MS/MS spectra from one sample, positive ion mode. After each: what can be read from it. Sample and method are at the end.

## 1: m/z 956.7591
91.054 / 94 (C7H7+)
93.069 / 73 (C7H9+)
95.085 / 100 (C7H11+)
105.069 / 60 (C8H9+)
107.085 / 42 (C8H11+)
109.100 / 47 (C8H13+)
117.069 / 70 (C9H9+)
119.085 / 90 (C9H11+)
121.101 / 49 (C9H13+)
129.069 / 43 (C10H9+)
131.085 / 90 (C10H11+)
133.100 / 67 (C10H13+)
145.100 / 69 (C11H13+)
147.116 / 36 (C11H15+)
157.100 / 35 (C12H13+)
159.116 / 53 (C12H15+)
161.132 / 36 (C12H17+)
201.162 / 39 (C15H21+)
313.272 / 68 (C19H37O3+)
611.499 / 100 (C40H67O4+)
623.498 / 50 (C41H67O4+)
956.763 / 45 (C62H102NO6+ precursor)
Annotation: triacylglycerol; TG 59:11; C62H98O6; [M+NH4]+. tR 4099 s.

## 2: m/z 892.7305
91.054 / 24 (C7H7+)
93.069 / 21 (C7H9+)
95.085 / 48 (C7H11+)
105.069 / 17 (C8H9+)
107.085 / 16 (C8H11+)
109.100 / 28 (C8H13+)
117.069 / 14 (C9H9+)
119.085 / 22 (C9H11+)
121.100 / 20 (C9H13+)
123.116 / 22 (C9H15+)
131.085 / 22 (C10H11+)
133.100 / 19 (C10H13+)
135.116 / 13 (C10H15+)
145.100 / 15 (C11H13+)
147.116 / 12 (C11H15+)
159.116 / 13 (C12H15+)
161.131 / 12 (C12H17+)
285.240 / 14 (C17H33O3+)
313.272 / 12 (C19H37O3+)
547.468 / 100 (C35H63O4+)
595.467 / 21 (C39H63O4+)
647.498 / 17 (C43H67O4+)
Annotation: triacylglycerol; TG 54:8; C57H94O6; [M+NH4]+. Sum composition; the individual chains are not resolved. tR 4084 s.

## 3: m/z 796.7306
95.085 / 14 (C7H11+)
97.100 / 5 (C7H13+)
109.100 / 10 (C8H13+)
111.116 / 3
123.116 / 6 (C9H15+)
137.132 / 4
211.204 / 7 (C14H27O+)
239.235 / 12 (C16H31O+)
495.436 / 8 (C31H59O4+)
523.468 / 100 (C33H63O4+)
551.499 / 48 (C35H67O4+)
579.529 / 4 (C37H71O4+)
Annotation: Level 3: TG 46:0 | C49H94O6 | [M+NH4]+. tR 4193 s.

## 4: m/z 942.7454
267.225 / 4
285.194 / 3
293.272 / 4
311.214 / 6
313.272 / 22 (C19H37O3+)
595.628 / 3
597.499 / 86 (C43H65O+)
599.600 / 5
621.515 / 5
623.505 / 100 (C37H69NO6+•)
624.199 / 4
625.440 / 4
669.480 / 18
907.801 / 4
925.733 / 45
Annotation: Composition C61H100NO6+; not identified further. Class: Glycerolipids. tR 4082 s.

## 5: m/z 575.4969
93.069 / 10 (C7H9+)
95.085 / 61 (C7H11+)
97.101 / 16 (C7H13+)
107.085 / 9 (C8H11+)
109.101 / 42 (C8H13+)
111.116 / 5 (C8H15+)
119.085 / 5 (C9H11+)
121.100 / 16 (C9H13+)
123.116 / 27 (C9H15+)
133.100 / 7 (C10H13+)
135.116 / 13 (C10H15+)
137.132 / 14 (C10H17+)
147.116 / 6 (C11H15+)
149.131 / 9 (C11H17+)
151.147 / 7 (C11H19+)
161.131 / 7 (C12H17+)
163.147 / 7 (C12H19+)
175.147 / 6 (C13H19+)
239.235 / 13 (C16H31O+)
245.225 / 8 (C18H29+)
263.235 / 24 (C18H31O+)
575.500 / 100 (C37H67O4+ precursor)
Annotation: Ion C37H67O4+, likely [M+H-H2O]+ of C37H68O5; structure open. tR 4202 s.

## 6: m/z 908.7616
91.054 / 28 (C7H7+)
93.069 / 22 (C7H9+)
95.085 / 56 (C7H11+)
105.069 / 21 (C8H9+)
107.085 / 22 (C8H11+)
109.100 / 37 (C8H13+)
117.069 / 23 (C9H9+)
119.085 / 25 (C9H11+)
121.100 / 25 (C9H13+)
123.116 / 20 (C9H15+)
131.085 / 29 (C10H11+)
133.100 / 23 (C10H13+)
135.116 / 22 (C10H15+)
145.100 / 21 (C11H13+)
159.116 / 21 (C12H15+)
173.131 / 17 (C13H17+)
201.162 / 26 (C15H21+)
313.272 / 26 (C19H37O3+)
337.271 / 26 (C21H37O3+)
575.499 / 100 (C37H67O4+)
611.498 / 43 (C40H67O4+)
635.499 / 29 (C42H67O4+)
Annotation: Level 3: TG 55:7 | C58H98O6 | [M+NH4]+. Only the total of carbons and double bonds is known. tR 4131 s.

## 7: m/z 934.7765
91.054 / 32 (C7H7+)
93.069 / 34 (C7H9+)
95.085 / 71 (C7H11+)
105.069 / 32 (C8H9+)
107.085 / 30 (C8H11+)
109.100 / 48 (C8H13+)
117.069 / 25 (C9H9+)
119.085 / 37 (C9H11+)
121.100 / 53 (C9H13+)
123.116 / 27 (C9H15+)
131.085 / 40 (C10H11+)
133.100 / 30 (C10H13+)
135.116 / 42 (C10H15+)
145.100 / 28 (C11H13+)
149.131 / 25 (C11H17+)
159.116 / 26 (C12H15+)
201.162 / 34 (C15H21+)
337.271 / 29 (C21H37O3+)
339.287 / 32 (C21H39O3+)
601.514 / 100 (C39H69O4+)
635.498 / 44 (C42H67O4+)
637.514 / 47 (C42H69O4+)
Annotation: [M+NH4]+ of TG 57:8, C60H100O6 (rule-based lipid annotation). Only the total of carbons and double bonds is known. tR 4136 s.

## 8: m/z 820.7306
95.085 / 32 (C7H11+)
97.101 / 8 (C7H13+)
109.101 / 23 (C8H13+)
111.116 / 6 (C8H15+)
121.100 / 7 (C9H13+)
123.116 / 16 (C9H15+)
135.116 / 5 (C10H15+)
137.132 / 9 (C10H17+)
151.147 / 4 (C11H19+)
211.204 / 14 (C14H27O+)
239.236 / 11 (C16H31O+)
245.226 / 5 (C18H29+)
263.235 / 15 (C18H31O+)
285.241 / 3
313.273 / 4
519.437 / 3
521.452 / 16 (C33H61O4+)
523.469 / 100 (C33H63O4+)
547.468 / 96 (C35H63O4+)
549.484 / 9 (C35H65O4+)
575.500 / 81 (C37H67O4+)
603.531 / 10 (C39H71O4+)
Annotation: [M+NH4]+ of TG 48:2, C51H94O6 (rule-based lipid annotation). tR 4153 s.

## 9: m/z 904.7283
91.054 / 41 (C7H7+)
93.069 / 40 (C7H9+)
95.085 / 53 (C7H11+)
105.069 / 34 (C8H9+)
107.085 / 30 (C8H11+)
109.101 / 34 (C8H13+)
117.069 / 30 (C9H9+)
119.085 / 47 (C9H11+)
121.100 / 39 (C9H13+)
131.085 / 39 (C10H11+)
133.100 / 39 (C10H13+)
135.116 / 24 (C10H15+)
145.100 / 26 (C11H13+)
147.116 / 22 (C11H15+)
159.115 / 23 (C12H15+)
161.131 / 25 (C12H17+)
184.072 / 100
201.162 / 22 (C15H21+)
203.178 / 22 (C15H23+)
285.240 / 28 (C17H33O3+)
559.468 / 43 (C36H63O4+)
583.468 / 27 (C38H63O4+)
Annotation: [M+NH4]+ of TG 55:9, C58H94O6 (rule-based lipid annotation). tR 4063 s.

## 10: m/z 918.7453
293.224 / 4
311.223 / 7
313.273 / 10 (C19H37O3+)
571.489 / 4
573.491 / 100
575.523 / 8
597.503 / 16 (C36H69O6+)
599.531 / 16
623.534 / 18 (C42H71O3+)
645.521 / 19 (C44H69O3+)
883.726 / 4
901.761 / 48
Annotation: Composition C59H100NO6+; not identified further. tR 4099 s.

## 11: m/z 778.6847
465.419 / 5
467.406 / 7 (C29H55O4+)
479.415 / 39
481.424 / 100
491.411 / 8
493.403 / 55
495.410 / 7
505.438 / 10
507.432 / 24
519.435 / 54 (C33H59O4+)
521.449 / 5
533.416 / 22
535.498 / 6
547.486 / 15
561.468 / 83
563.463 / 5 (C35H63O5+)
575.536 / 10 (C38H71O3+)
589.512 / 39
654.601 / 7 (C40H80NO5+)
743.693 / 10
760.875 / 6
761.655 / 26
Annotation: triacylglycerol; TG 45:2; C48H88O6; [M+NH4]+. Sum composition; the individual chains are not resolved. tR 4060 s.

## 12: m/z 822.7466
95.085 / 22 (C7H11+)
97.101 / 7 (C7H13+)
109.101 / 16 (C8H13+)
111.116 / 5 (C8H15+)
121.100 / 6 (C9H13+)
123.116 / 10 (C9H15+)
135.116 / 6 (C10H15+)
137.132 / 5 (C10H17+)
211.204 / 8 (C14H27O+)
237.219 / 3
239.235 / 11 (C16H31O+)
247.240 / 3
265.251 / 10 (C18H33O+)
313.271 / 4
523.468 / 71 (C33H63O4+)
549.484 / 100 (C35H65O4+)
551.499 / 26 (C35H67O4+)
577.515 / 59 (C37H69O4+)
Annotation: triacylglycerol; TG 48:1; C51H96O6; [M+NH4]+. tR 4197 s.

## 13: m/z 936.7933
563.557 / 4
589.516 / 13 (C38H69O4+)
591.521 / 20
603.531 / 40 (C39H71O4+)
611.544 / 4
615.527 / 21
617.572 / 8
623.528 / 5
625.552 / 4 (C42H73O3+)
635.537 / 12 (C43H71O3+)
637.516 / 15 (C42H69O4+)
639.556 / 15 (C42H73NO3+•)
649.521 / 11 (C39H71NO6+•)
651.463 / 5
663.525 / 13
901.747 / 7
918.920 / 4
919.783 / 100
936.793 / 5 (C60H106NO6+ precursor)
Annotation: [M+NH4]+ of TG 57:7, C60H102O6 (rule-based lipid annotation). tR 4189 s.

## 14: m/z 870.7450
93.069 / 25 (C7H9+)
95.085 / 58 (C7H11+)
107.085 / 17 (C8H11+)
109.100 / 42 (C8H13+)
119.085 / 14 (C9H11+)
121.100 / 31 (C9H13+)
123.116 / 28 (C9H15+)
133.100 / 16 (C10H13+)
135.116 / 23 (C10H15+)
149.131 / 16 (C11H17+)
161.131 / 14 (C12H17+)
163.147 / 18 (C12H19+)
184.072 / 46
261.219 / 22 (C18H29O+)
263.235 / 19 (C18H31O+)
313.271 / 16 (C19H37O3+)
547.468 / 19 (C35H63O4+)
573.483 / 100 (C37H65O4+)
575.499 / 100 (C37H67O4+)
597.483 / 69 (C39H65O4+)
599.498 / 20 (C39H67O4+)
625.514 / 16 (C41H69O4+)
Annotation: triacylglycerol; TG 52:5; C55H96O6; [M+NH4]+. tR 4129 s.

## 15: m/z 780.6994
95.085 / 50 (C7H11+)
97.101 / 18 (C7H13+)
109.101 / 41 (C8H13+)
121.100 / 13 (C9H13+)
123.116 / 20 (C9H15+)
135.116 / 14 (C10H15+)
137.131 / 11 (C10H17+)
183.173 / 21 (C12H23O+)
184.072 / 31
211.204 / 10 (C14H27O+)
251.235 / 15 (C17H31O+)
467.406 / 18 (C29H55O4+)
481.422 / 58 (C30H57O4+)
493.421 / 11 (C31H57O4+)
495.437 / 77 (C31H59O4+)
507.437 / 68 (C32H59O4+)
509.452 / 15 (C32H61O4+)
521.452 / 42 (C33H61O4+)
535.469 / 64 (C34H63O4+)
549.483 / 9 (C35H65O4+)
563.499 / 100 (C36H67O4+)
591.530 / 9 (C38H71O4+)
Annotation: Level 3: TG 45:1 | C48H90O6 | [M+NH4]+. Sum composition; the individual chains are not resolved. tR 4114 s.

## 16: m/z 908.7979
561.530 / 36
579.500 / 4
580.595 / 4
587.510 / 8
611.521 / 17 (C40H69NO3+•)
649.501 / 7
651.503 / 5
891.772 / 100 (C59H103O5+)
Annotation: Composition C59H106NO5+; not identified further. Another ion of the same compound would help confirm this. tR 4233 s.

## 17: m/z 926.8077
91.054 / 20 (C7H7+)
93.069 / 21 (C7H9+)
95.085 / 63 (C7H11+)
97.101 / 20 (C7H13+)
105.069 / 18 (C8H9+)
107.085 / 20 (C8H11+)
109.100 / 42 (C8H13+)
119.085 / 23 (C9H11+)
121.100 / 33 (C9H13+)
123.116 / 22 (C9H15+)
131.085 / 20 (C10H11+)
133.100 / 24 (C10H13+)
135.116 / 25 (C10H15+)
203.178 / 22 (C15H23+)
265.251 / 23 (C18H33O+)
315.266 / 28 (C22H35O+)
577.515 / 100 (C37H69O4+)
603.530 / 38 (C39H71O4+)
625.514 / 22 (C41H69O4+)
627.530 / 91 (C41H71O4+)
629.547 / 24 (C41H73O4+)
653.546 / 81 (C43H73O4+)
Annotation: Lipid: TG 56:5 (C59H104O6, [M+NH4]+). tR 4229 s.

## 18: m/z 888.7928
91.054 / 10 (C7H7+)
93.069 / 22 (C7H9+)
95.085 / 100 (C7H11+)
97.101 / 35 (C7H13+)
107.085 / 19 (C8H11+)
109.101 / 65 (C8H13+)
111.116 / 16 (C8H15+)
121.100 / 36 (C9H13+)
123.116 / 34 (C9H15+)
133.100 / 12 (C10H13+)
135.116 / 34 (C10H15+)
137.132 / 14 (C10H17+)
149.131 / 20 (C11H17+)
151.147 / 12 (C11H19+)
263.234 / 11 (C18H31O+)
265.251 / 16 (C18H33O+)
575.500 / 12 (C37H67O4+)
589.514 / 37 (C38H69O4+)
591.530 / 34 (C38H71O4+)
601.516 / 16 (C39H69O4+)
603.530 / 10 (C39H71O4+)
615.531 / 12 (C40H71O4+)
Annotation: Lipid: TG 53:3 (C56H102O6, [M+NH4]+). tR 4225 s.

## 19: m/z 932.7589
91.054 / 35 (C7H7+)
93.069 / 37 (C7H9+)
95.085 / 68 (C7H11+)
105.069 / 29 (C8H9+)
107.085 / 29 (C8H11+)
109.100 / 42 (C8H13+)
117.069 / 27 (C9H9+)
119.085 / 37 (C9H11+)
121.100 / 36 (C9H13+)
123.116 / 29 (C9H15+)
131.085 / 41 (C10H11+)
133.100 / 33 (C10H13+)
135.116 / 30 (C10H15+)
145.100 / 23 (C11H13+)
147.116 / 20 (C11H15+)
159.116 / 23 (C12H15+)
161.131 / 22 (C12H17+)
201.162 / 31 (C15H21+)
263.235 / 32 (C18H31O+)
337.271 / 50 (C21H37O3+)
599.499 / 100 (C39H67O4+)
635.498 / 72 (C42H67O4+)
Annotation: Level 3: TG 57:9 | C60H98O6 | [M+NH4]+. Sum composition; the individual chains are not resolved. tR 4091 s.

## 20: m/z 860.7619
95.085 / 40 (C7H11+)
97.101 / 14 (C7H13+)
109.101 / 24 (C8H13+)
121.100 / 15 (C9H13+)
123.116 / 15 (C9H15+)
135.116 / 16 (C10H15+)
137.132 / 8 (C10H17+)
149.131 / 9 (C11H17+)
151.147 / 8 (C11H19+)
239.235 / 10 (C16H31O+)
251.235 / 15 (C17H31O+)
263.235 / 16 (C18H31O+)
313.271 / 16 (C19H37O3+)
337.271 / 9 (C21H37O3+)
561.483 / 39 (C36H65O4+)
563.499 / 100 (C36H67O4+)
573.484 / 8 (C37H65O4+)
575.499 / 77 (C37H67O4+)
577.517 / 9 (C37H69O4+)
587.499 / 69 (C38H67O4+)
589.514 / 8 (C38H69O4+)
601.515 / 28 (C39H69O4+)
Annotation: triacylglycerol; TG 51:3; C54H98O6; [M+NH4]+. tR 4186 s.

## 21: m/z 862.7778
93.069 / 16 (C7H9+)
95.085 / 100 (C7H11+)
97.101 / 38 (C7H13+)
107.085 / 13 (C8H11+)
109.101 / 65 (C8H13+)
111.116 / 17 (C8H15+)
121.100 / 33 (C9H13+)
123.116 / 35 (C9H15+)
135.116 / 30 (C10H15+)
137.131 / 18 (C10H17+)
149.131 / 18 (C11H17+)
151.147 / 9 (C11H19+)
163.147 / 8 (C12H19+)
239.235 / 10 (C16H31O+)
251.234 / 8
265.251 / 14 (C18H33O+)
313.272 / 8 (C19H37O3+)
563.498 / 31 (C36H67O4+)
565.515 / 26 (C36H69O4+)
575.499 / 22 (C37H67O4+)
577.516 / 21 (C37H69O4+)
589.515 / 36 (C38H69O4+)
Annotation: Level 3: TG 51:2 | C54H100O6 | [M+NH4]+. tR 4220 s.

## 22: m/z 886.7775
93.069 / 9 (C7H9+)
95.085 / 38 (C7H11+)
97.101 / 13 (C7H13+)
107.085 / 9 (C8H11+)
109.101 / 26 (C8H13+)
121.100 / 16 (C9H13+)
123.116 / 16 (C9H15+)
135.116 / 17 (C10H15+)
137.131 / 10 (C10H17+)
149.131 / 10 (C11H17+)
163.147 / 7 (C12H19+)
245.225 / 7 (C18H29+)
251.235 / 8 (C17H31O+)
263.235 / 18 (C18H31O+)
337.272 / 10 (C21H37O3+)
339.287 / 8 (C21H39O3+)
575.499 / 15 (C37H67O4+)
587.499 / 42 (C38H67O4+)
589.515 / 100 (C38H69O4+)
599.499 / 27 (C39H67O4+)
601.515 / 43 (C39H69O4+)
613.514 / 18 (C40H69O4+)
Annotation: [M+NH4]+ of TG 53:4, C56H100O6 (rule-based lipid annotation). tR 4190 s.

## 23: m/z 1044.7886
91.054 / 100 (C7H7+)
93.069 / 50 (C7H9+)
95.085 / 35 (C7H11+)
105.069 / 64 (C8H9+)
107.085 / 40 (C8H11+)
117.069 / 61 (C9H9+)
119.085 / 64 (C9H11+)
121.100 / 30 (C9H13+)
129.069 / 29 (C10H9+)
131.085 / 77 (C10H11+)
133.100 / 44 (C10H13+)
135.116 / 20 (C10H15+)
143.085 / 21 (C11H11+)
145.100 / 55 (C11H13+)
147.116 / 29 (C11H15+)
157.100 / 24 (C12H13+)
159.116 / 41 (C12H15+)
171.116 / 22 (C13H15+)
173.131 / 24 (C13H17+)
201.162 / 34 (C15H21+)
697.514 / 36
699.531 / 33
Annotation: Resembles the [M+NH4]+ spectrum of TG 62:15 (m/z 990.7545); the precursor differs by +C4H6. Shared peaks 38, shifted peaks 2. So [M+NH4]+ of C69H102O6. tR 4072 s.

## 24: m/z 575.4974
93.069 / 10 (C7H9+)
95.085 / 70 (C7H11+)
97.101 / 16 (C7H13+)
107.085 / 10 (C8H11+)
109.101 / 47 (C8H13+)
111.116 / 4 (C8H15+)
119.085 / 5 (C9H11+)
121.100 / 16 (C9H13+)
123.116 / 29 (C9H15+)
133.100 / 8 (C10H13+)
135.116 / 11 (C10H15+)
137.131 / 15 (C10H17+)
147.116 / 6 (C11H15+)
149.131 / 9 (C11H17+)
151.147 / 7 (C11H19+)
161.131 / 7 (C12H17+)
163.147 / 6 (C12H19+)
175.147 / 6 (C13H19+)
239.235 / 12 (C16H31O+)
245.225 / 8 (C18H29+)
263.235 / 26 (C18H31O+)
575.499 / 100 (C37H67O4+ precursor)
Annotation: Ion C37H67O4+, likely [M+H-H2O]+ of C37H68O5; structure open. tR 4093 s.

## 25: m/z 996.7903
91.054 / 63 (C7H7+)
93.069 / 48 (C7H9+)
95.085 / 61 (C7H11+)
105.069 / 52 (C8H9+)
107.085 / 39 (C8H11+)
109.101 / 35 (C8H13+)
117.069 / 44 (C9H9+)
119.085 / 50 (C9H11+)
121.100 / 47 (C9H13+)
129.069 / 22 (C10H9+)
131.085 / 63 (C10H11+)
133.100 / 40 (C10H13+)
135.116 / 36 (C10H15+)
145.100 / 39 (C11H13+)
157.100 / 24 (C12H13+)
159.116 / 29 (C12H15+)
171.115 / 24 (C13H15+)
173.131 / 22 (C13H17+)
201.162 / 26 (C15H21+)
649.515 / 40 (C43H69O4+)
651.529 / 100 (C43H71O4+)
697.509 / 22
Annotation: Best ion formula, uncertain: C65H106NO6+. tR 4133 s.

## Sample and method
Species: Mus musculus
Preparation in this study: Modified Folch chloroform-methanol-water extraction; lipid layer in methanol; nanoUPLC HSS T3 column, 90 min gradient; Velos Orbitrap, HCD and CID, positive mode.
Method: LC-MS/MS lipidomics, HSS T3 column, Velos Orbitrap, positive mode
Strain: C57BL/6J
Material: lung
Study: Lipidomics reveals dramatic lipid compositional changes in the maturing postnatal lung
